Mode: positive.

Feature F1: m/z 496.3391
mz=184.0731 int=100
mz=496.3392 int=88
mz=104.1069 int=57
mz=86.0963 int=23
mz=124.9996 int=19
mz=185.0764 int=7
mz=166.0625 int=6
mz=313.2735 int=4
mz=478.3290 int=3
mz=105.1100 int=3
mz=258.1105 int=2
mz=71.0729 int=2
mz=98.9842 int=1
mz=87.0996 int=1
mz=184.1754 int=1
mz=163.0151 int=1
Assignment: Level 3: LPC 16:0 | C24H50NO7P | [M+H]+. Eluted at 767 s.
Assigned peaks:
86.0963 = C5H12N+
104.1069 = C5H14NO+
124.9996 = C2H6O4P+
166.0625 = C5H13NO3P+
184.0731 = C5H15NO4P+
313.2735 = C19H37O3+
496.3392 = precursor

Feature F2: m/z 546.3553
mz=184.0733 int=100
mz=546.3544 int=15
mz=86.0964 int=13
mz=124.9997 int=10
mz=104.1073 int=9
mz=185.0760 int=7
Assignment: Lipid: LPC 20:3 (C28H52NO7P, [M+H]+). Eluted at 757 s.
Assigned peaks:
86.0964 = C5H12N+
104.1073 = C5H14NO+
124.9997 = C2H6O4P+
184.0733 = C5H15NO4P+
546.3544 = precursor

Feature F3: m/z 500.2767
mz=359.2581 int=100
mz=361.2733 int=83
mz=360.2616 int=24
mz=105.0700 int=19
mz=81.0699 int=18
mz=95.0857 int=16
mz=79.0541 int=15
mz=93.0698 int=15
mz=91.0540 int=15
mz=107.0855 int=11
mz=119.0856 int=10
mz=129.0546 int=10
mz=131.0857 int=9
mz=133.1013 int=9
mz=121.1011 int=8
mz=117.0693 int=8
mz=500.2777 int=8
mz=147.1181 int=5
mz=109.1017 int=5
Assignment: LPE 20:5, C25H42NO7P, [M+H]+; lysophosphatidylethanolamine by its class-specific fragments. Eluted at 700 s.
Assigned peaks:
79.0541 = C6H7+
81.0699 = C6H9+
91.0540 = C7H7+
93.0698 = C7H9+
95.0857 = C7H11+
105.0700 = C8H9+
107.0855 = C8H11+
109.1017 = C8H13+
117.0693 = C9H9+
119.0856 = C9H11+
121.1011 = C9H13+
129.0546 = C6H9O3+
131.0857 = C10H11+
133.1013 = C10H13+
359.2581 = C23H35O3+
361.2733 = C23H37O3+
500.2777 = precursor

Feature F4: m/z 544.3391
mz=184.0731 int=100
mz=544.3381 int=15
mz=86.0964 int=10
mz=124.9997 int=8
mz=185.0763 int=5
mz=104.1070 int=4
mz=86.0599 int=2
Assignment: Fragments are those of a lysophosphatidylcholine. Mass fits LPC 20:4, C28H50NO7P, as [M+H]+. Eluted at 732 s.
Assigned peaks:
86.0964 = C5H12N+
124.9997 = C2H6O4P+
184.0731 = C5H15NO4P+
544.3381 = precursor

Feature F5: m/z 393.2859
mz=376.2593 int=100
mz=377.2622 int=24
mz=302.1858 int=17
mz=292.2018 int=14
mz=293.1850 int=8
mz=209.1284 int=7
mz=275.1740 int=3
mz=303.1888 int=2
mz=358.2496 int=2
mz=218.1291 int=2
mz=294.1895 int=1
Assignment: Ion formula C21H37N4O3+; adduct and structure open. Estimated probability 0.97. Eluted at 627 s.
Assigned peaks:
209.1284 = C11H17N2O2+
292.2018 = C16H26N3O2+
293.1850 = C16H25N2O3+
376.2593 = C21H34N3O3+ (loss of NH3)

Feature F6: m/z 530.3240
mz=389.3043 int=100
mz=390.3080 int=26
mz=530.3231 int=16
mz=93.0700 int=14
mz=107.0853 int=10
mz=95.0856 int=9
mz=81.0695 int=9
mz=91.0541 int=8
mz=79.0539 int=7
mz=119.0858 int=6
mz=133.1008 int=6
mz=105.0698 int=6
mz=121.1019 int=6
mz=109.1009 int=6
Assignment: [M+H]+ of LPE 22:4, C27H48NO7P (rule-based lipid annotation). Double-bond position and branching are not determined. Eluted at 782 s.
Assigned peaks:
79.0539 = C6H7+
81.0695 = C6H9+
91.0541 = C7H7+
93.0700 = C7H9+
95.0856 = C7H11+
105.0698 = C8H9+
107.0853 = C8H11+
109.1009 = C8H13+
119.0858 = C9H11+
121.1019 = C9H13+
133.1008 = C10H13+
389.3043 = C25H41O3+
530.3231 = precursor

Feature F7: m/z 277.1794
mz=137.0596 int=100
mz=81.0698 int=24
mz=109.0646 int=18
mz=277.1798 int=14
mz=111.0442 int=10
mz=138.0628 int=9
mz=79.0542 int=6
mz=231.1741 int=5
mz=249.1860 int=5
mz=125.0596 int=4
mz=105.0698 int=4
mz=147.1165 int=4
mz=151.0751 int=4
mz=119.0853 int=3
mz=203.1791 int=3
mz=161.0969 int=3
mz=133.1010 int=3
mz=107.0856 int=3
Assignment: Ion formula C17H25O3+; adduct and structure open. Estimated probability 1.00. Eluted at 700 s.
Assigned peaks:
79.0542 = C6H7+
81.0698 = C6H9+
109.0646 = C7H9O+
111.0442 = C6H7O2+
125.0596 = C7H9O2+
137.0596 = C8H9O2+
231.1741 = C16H23O+ (loss of CH2O2)
277.1798 = precursor

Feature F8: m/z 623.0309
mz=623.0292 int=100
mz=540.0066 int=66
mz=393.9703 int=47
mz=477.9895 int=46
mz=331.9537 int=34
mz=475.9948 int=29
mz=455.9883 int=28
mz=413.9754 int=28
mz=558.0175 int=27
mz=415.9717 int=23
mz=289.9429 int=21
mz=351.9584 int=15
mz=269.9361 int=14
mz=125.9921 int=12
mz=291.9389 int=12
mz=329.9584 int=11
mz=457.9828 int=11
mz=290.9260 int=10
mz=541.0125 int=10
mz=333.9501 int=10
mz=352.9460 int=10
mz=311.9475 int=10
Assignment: Unassigned. Eluted at 600 s.

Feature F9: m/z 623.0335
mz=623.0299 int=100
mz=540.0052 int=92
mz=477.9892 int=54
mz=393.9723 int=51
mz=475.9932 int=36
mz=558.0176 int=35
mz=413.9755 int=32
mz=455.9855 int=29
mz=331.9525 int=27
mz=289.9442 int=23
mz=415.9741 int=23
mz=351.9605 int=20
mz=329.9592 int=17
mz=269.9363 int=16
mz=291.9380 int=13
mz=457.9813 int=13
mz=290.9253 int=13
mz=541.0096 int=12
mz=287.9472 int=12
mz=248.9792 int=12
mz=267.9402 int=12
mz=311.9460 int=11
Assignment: Unknown. Eluted at 598 s.

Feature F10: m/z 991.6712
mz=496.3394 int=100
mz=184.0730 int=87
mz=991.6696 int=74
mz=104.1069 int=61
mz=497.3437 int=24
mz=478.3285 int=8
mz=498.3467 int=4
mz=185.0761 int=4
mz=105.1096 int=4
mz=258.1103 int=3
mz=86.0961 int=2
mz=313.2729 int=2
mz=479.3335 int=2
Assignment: Ion formula C48H101N2O14P2+; adduct and structure open. Likely class: Glycerophospholipids. Estimated probability 0.98. Eluted at 764 s.
Assigned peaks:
104.1069 = C5H14NO+
184.0730 = C5H15NO4P+
478.3285 = C24H49NO6P+
496.3394 = C24H51NO7P+
991.6696 = precursor

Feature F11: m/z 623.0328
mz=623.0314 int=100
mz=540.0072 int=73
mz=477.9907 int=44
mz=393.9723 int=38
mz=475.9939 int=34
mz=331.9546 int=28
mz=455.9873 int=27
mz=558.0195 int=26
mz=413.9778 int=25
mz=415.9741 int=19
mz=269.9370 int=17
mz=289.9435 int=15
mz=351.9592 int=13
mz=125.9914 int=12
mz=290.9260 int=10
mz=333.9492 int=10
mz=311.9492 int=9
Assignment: No confident match or formula. Eluted at 450 s.

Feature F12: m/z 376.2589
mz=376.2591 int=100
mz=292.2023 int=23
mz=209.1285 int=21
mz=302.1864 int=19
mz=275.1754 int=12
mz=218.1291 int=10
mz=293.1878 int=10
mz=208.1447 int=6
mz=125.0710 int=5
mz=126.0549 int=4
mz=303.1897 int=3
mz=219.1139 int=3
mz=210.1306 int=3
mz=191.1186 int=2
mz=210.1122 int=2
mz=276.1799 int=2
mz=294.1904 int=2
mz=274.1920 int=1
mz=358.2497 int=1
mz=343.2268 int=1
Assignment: Ion formula C21H34N3O3+; adduct and structure open. Estimated probability 0.94. Eluted at 632 s.
Assigned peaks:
125.0710 = C6H9N2O+
126.0549 = C6H8NO2+
191.1186 = C11H15N2O+
208.1447 = C11H18N3O+
209.1285 = C11H17N2O2+
210.1122 = C11H16NO3+
218.1291 = C12H16N3O+
274.1920 = C16H24N3O+
275.1754 = C16H23N2O2+
292.2023 = C16H26N3O2+ (loss of C5H8O)
293.1878 = C19H23N3+•
302.1864 = C17H24N3O2+ (loss of C4H10O)
376.2591 = precursor

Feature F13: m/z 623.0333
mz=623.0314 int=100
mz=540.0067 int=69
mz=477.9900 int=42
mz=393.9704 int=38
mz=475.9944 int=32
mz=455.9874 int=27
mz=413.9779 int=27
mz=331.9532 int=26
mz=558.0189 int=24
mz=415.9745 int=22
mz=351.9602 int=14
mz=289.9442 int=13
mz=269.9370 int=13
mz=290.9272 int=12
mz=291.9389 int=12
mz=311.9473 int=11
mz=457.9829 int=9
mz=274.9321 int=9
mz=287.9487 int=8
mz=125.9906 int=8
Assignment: Not annotated. Eluted at 480 s.

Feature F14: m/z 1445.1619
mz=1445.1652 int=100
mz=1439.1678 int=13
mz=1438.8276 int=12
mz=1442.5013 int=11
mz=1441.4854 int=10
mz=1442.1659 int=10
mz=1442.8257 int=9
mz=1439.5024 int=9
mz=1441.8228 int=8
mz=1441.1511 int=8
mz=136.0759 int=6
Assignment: Unassigned. Eluted at 433 s.

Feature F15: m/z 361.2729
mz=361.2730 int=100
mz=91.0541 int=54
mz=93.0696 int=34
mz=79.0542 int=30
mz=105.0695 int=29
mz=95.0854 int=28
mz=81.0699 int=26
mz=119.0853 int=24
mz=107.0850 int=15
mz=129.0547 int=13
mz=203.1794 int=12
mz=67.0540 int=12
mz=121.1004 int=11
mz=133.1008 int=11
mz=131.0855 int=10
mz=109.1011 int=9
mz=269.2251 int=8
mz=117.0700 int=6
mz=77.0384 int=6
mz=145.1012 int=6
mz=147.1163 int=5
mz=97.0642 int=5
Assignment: Ion formula C23H37O3+; adduct and structure open. Estimated probability 1.00. Eluted at 728 s.
Assigned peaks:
67.0540 = C5H7+
77.0384 = C6H5+
79.0542 = C6H7+
81.0699 = C6H9+
91.0541 = C7H7+
93.0696 = C7H9+
95.0854 = C7H11+
97.0642 = C6H9O+
105.0695 = C8H9+
107.0850 = C8H11+
109.1011 = C8H13+
117.0700 = C9H9+
119.0853 = C9H11+
121.1004 = C9H13+
129.0547 = C6H9O3+
131.0855 = C10H11+
133.1008 = C10H13+
145.1012 = C11H13+
147.1163 = C11H15+
203.1794 = C15H23+
361.2730 = precursor

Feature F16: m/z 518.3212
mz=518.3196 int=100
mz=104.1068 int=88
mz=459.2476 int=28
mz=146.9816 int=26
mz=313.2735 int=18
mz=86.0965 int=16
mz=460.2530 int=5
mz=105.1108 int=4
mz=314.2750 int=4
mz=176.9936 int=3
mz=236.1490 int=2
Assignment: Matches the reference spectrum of LPC 16:0: C24H50NO7P, ion [M+Na]+. The spectrum gives chain length, not branching or attachment site. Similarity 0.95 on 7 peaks. Eluted at 767 s.
Assigned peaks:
86.0965 = C5H12N+
104.1068 = C5H14NO+
146.9816 = C2H5NaO4P+
313.2735 = C19H37O3+
459.2476 = C21H41NaO7P+ (loss of C3H9N)
518.3196 = precursor

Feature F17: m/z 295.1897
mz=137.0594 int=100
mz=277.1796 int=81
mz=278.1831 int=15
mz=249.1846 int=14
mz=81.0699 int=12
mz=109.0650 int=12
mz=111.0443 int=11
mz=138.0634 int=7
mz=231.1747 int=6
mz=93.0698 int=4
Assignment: Ion C17H27O4+, likely [M+H]+ of C17H26O4; structure open. Estimated probability 0.97. Eluted at 701 s.
Assigned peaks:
81.0699 = C6H9+
93.0698 = C7H9+
109.0650 = C7H9O+
111.0443 = C6H7O2+
137.0594 = C8H9O2+
231.1747 = C16H23O+ (loss of CH2O2 + H2O)
249.1846 = C16H25O2+ (loss of CH2O2)
277.1796 = C17H25O3+ (loss of H2O)

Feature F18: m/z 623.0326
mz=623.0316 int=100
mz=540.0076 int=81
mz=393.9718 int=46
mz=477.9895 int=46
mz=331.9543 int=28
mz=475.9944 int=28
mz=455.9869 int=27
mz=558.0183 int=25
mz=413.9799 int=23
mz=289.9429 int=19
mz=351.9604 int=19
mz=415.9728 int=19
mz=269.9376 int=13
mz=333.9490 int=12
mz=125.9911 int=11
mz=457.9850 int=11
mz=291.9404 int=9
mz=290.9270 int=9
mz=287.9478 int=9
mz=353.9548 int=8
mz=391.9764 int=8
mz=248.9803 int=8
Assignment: No annotation. Eluted at 680 s.

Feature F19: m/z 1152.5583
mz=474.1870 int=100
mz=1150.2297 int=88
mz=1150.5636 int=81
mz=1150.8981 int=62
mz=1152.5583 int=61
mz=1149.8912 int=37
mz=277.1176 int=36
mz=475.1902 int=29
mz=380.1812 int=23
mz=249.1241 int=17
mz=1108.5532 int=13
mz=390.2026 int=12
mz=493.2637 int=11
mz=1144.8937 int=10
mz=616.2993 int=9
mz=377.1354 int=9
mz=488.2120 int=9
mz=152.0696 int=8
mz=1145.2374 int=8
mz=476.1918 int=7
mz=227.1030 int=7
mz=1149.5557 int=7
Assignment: Unknown. Eluted at 561 s.

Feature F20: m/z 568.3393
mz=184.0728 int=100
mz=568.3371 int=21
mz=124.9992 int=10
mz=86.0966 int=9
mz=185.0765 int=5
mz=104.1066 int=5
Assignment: Lipid: LPC 22:6 (C30H50NO7P, [M+H]+). Double-bond position and branching are not determined. Eluted at 722 s.
Assigned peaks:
86.0966 = C5H12N+
104.1066 = C5H14NO+
124.9992 = C2H6O4P+
184.0728 = C5H15NO4P+
568.3371 = precursor

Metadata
Species: Orbicella faveolata
Acquired on: impact II
Preparation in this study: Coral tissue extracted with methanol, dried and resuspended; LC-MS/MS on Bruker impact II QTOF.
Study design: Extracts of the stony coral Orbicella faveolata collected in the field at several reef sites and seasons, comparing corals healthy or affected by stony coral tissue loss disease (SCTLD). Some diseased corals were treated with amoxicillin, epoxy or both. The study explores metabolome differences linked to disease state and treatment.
Time: Winter
Material: coral tissue extract
Title: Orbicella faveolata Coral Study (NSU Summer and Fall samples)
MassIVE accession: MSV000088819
